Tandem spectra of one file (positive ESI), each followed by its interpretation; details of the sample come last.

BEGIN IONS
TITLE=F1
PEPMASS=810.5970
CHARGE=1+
147.809 3
184.073 100 C5H15NO4P+
185.075 14
262.091 4
269.095 5
284.876 3
289.962 3
424.488 4
471.980 3
504.347 3
578.525 4
622.024 4
749.504 4
810.599 12 C46H85NO8P+ (precursor)
END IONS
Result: Fragments are those of a phosphatidylcholine. Mass fits PC 38:4, C46H84NO8P, as [M+H]+. Only the total of carbons and double bonds is known. RT 8.2 min.

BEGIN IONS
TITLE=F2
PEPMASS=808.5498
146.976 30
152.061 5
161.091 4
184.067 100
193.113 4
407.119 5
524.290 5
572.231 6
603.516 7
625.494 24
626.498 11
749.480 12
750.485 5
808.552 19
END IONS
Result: Not annotated. RT 9.6 min.

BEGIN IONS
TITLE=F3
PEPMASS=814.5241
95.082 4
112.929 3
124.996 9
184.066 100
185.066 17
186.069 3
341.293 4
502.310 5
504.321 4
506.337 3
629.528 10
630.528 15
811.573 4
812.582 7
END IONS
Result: Unassigned. RT 10.6 min.

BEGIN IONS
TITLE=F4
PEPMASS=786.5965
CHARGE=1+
124.999 3
184.073 100 C5H15NO4P+
185.075 12
605.549 19 C39H73O4+
784.579 2
786.598 5 C44H85NO8P+ (precursor)
END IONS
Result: Fragments are those of a phosphatidylcholine. Mass fits PC 36:2, C44H84NO8P, as [M+H]+. Sum composition; the individual chains are not resolved. RT 11.8 min.

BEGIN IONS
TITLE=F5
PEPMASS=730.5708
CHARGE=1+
123.080 8 C8H11O+
149.130 12
184.073 100 C5H15NO4P+
185.078 8
313.274 13 C19H37O3+
339.289 75 C21H39O3+
339.335 12
340.294 31
341.305 9 C21H41O3+
367.324 9
368.322 11
378.884 9
392.291 9
589.555 9 C39H73O3+
END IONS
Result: Composition C41H81NO7P+; not identified further. RT 11.9 min.

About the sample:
Organism or sample type: Homo sapiens
Instrument: maXis
Preparation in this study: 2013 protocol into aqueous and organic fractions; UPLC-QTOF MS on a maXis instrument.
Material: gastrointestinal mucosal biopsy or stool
Method: organic extract, maXis
Project: Human dataset
MassIVE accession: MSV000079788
